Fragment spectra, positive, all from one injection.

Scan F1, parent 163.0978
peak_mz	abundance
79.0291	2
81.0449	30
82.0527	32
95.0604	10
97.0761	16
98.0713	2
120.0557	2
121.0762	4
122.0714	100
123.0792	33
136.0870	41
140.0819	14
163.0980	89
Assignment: The ion is C8H11N4+. Retention time: 11.2 min.
Peak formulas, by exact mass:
81.0449 = C4H5N2+
95.0604 = C5H7N2+
97.0761 = C5H9N2+
122.0714 = C6H8N3+
123.0792 = C6H9N3+•
136.0870 = C7H10N3+
163.0980 = C8H11N4+ (precursor)

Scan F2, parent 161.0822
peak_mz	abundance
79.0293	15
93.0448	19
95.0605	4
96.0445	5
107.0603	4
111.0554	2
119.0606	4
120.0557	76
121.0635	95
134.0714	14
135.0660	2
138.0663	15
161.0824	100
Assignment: The ion is C8H9N4+. Retention time: 11.4 min.
Peak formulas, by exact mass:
79.0293 = C4H3N2+
93.0448 = C5H5N2+
107.0603 = C6H7N2+
119.0606 = C7H7N2+
120.0557 = C6H6N3+
121.0635 = C6H7N3+•
134.0714 = C7H8N3+
161.0824 = C8H9N4+ (precursor)

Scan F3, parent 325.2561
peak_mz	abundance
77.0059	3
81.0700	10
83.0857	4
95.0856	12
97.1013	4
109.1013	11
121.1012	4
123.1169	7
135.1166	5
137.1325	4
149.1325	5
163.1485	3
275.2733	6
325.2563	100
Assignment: Best ion formula, uncertain: C20H37OS+. Retention time: 11.4 min.
Peak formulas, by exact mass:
77.0059 = C2H5OS+
81.0700 = C6H9+
83.0857 = C6H11+
95.0856 = C7H11+
97.1013 = C7H13+
109.1013 = C8H13+
121.1012 = C9H13+
123.1169 = C9H15+
135.1166 = C10H15+
137.1325 = C10H17+
149.1325 = C11H17+
163.1485 = C12H19+
275.2733 = C20H35+
325.2563 = C20H37OS+ (precursor)

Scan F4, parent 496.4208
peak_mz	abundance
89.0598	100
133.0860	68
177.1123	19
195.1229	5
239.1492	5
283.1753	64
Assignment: Likely formula C26H54O7 ([M+NH4]+, ion C26H58NO7+). Retention time: 11.3 min.
Candidates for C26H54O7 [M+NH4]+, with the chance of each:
3,6,9,12,15,18-Hexaoxadotriacontan-1-ol, CCCCCCCCCCCCCCOCCOCCOCCOCCOCCOCCO, p=30%
CCCCCCCCCCCCC(C)OCCOCCOCCOCCOCCOCCO (in silico), p=7%
other, p=63%
Peak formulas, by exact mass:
195.1229 = C8H19O5+
239.1492 = C10H23O6+
283.1753 = C12H27O7+

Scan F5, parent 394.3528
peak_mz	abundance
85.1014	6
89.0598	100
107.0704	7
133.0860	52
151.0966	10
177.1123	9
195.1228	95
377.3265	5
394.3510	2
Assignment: Likely formula C21H44O5 ([M+NH4]+, ion C21H48NO5+). Class: Organooxygen compounds. Retention time: 11.1 min.
Candidates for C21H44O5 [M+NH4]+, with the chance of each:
2-[2-[2-(2-tridecoxyethoxy)ethoxy]ethoxy]ethanol, CCCCCCCCCCCCCOCCOCCOCCOCCO, p=13%
2-[2-[2-(2-tridecan-7-yloxyethoxy)ethoxy]ethoxy]ethanol, CCCCCCC(CCCCCC)OCCOCCOCCOCCO, p=6%
CCCCCCCCCCCC(C)OCCOCCOCCOCCO (in silico), p=4%
other, p=77%
Peak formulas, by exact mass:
85.1014 = C6H13+
107.0704 = C4H11O3+
151.0966 = C6H15O4+
195.1228 = C8H19O5+
377.3265 = C21H45O5+
394.3510 = C21H48NO5+ (precursor)

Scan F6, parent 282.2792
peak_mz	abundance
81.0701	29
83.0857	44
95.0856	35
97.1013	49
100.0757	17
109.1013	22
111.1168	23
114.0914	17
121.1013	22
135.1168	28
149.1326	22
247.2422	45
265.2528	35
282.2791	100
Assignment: The ion is C18H36NO+. Retention time: 11.3 min.
Peak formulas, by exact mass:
81.0701 = C6H9+
83.0857 = C6H11+
95.0856 = C7H11+
97.1013 = C7H13+
100.0757 = C5H10NO+
109.1013 = C8H13+
111.1168 = C8H15+
114.0914 = C6H12NO+
121.1013 = C9H13+
135.1168 = C10H15+
149.1326 = C11H17+
247.2422 = C18H31+
265.2528 = C18H33O+
282.2791 = C18H36NO+ (precursor)

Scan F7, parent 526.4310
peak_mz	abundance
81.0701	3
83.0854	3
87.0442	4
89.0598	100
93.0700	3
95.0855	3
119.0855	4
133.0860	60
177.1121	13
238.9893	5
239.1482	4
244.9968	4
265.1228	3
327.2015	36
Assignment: Likely formula C27H56O8 ([M+NH4]+, ion C27H60NO8+). Retention time: 11.2 min.
Candidates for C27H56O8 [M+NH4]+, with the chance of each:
CCCCCCCCCCCCCOCCOCCOCCOCCOCCOCCOCCO, p=19%
CCCCCCCCCCCC(C)OCCOCCOCCOCCOCCOCCOCCO (in silico), p=10%
other, p=71%
Peak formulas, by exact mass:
239.1482 = C10H23O6+
327.2015 = C14H31O8+

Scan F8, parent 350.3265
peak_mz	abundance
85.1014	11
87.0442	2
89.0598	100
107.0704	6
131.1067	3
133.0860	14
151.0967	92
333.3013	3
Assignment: Likely formula C19H40O4 ([M+NH4]+, ion C19H44NO4+). Retention time: 11.2 min.
Candidates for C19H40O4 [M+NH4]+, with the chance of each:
2-[2-(2-tridecoxyethoxy)ethoxy]ethanol, CCCCCCCCCCCCCOCCOCCOCCO, p=50%
2-[2-(2-tridecan-2-yloxyethoxy)ethoxy]ethanol, CCCCCCCCCCCC(C)OCCOCCOCCO, p=9%
other, p=41%
Peak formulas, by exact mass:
85.1014 = C6H13+
107.0704 = C4H11O3+
151.0967 = C6H15O4+

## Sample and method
Source given for the study: environmental samples
Acquired on: Q Exactive
Study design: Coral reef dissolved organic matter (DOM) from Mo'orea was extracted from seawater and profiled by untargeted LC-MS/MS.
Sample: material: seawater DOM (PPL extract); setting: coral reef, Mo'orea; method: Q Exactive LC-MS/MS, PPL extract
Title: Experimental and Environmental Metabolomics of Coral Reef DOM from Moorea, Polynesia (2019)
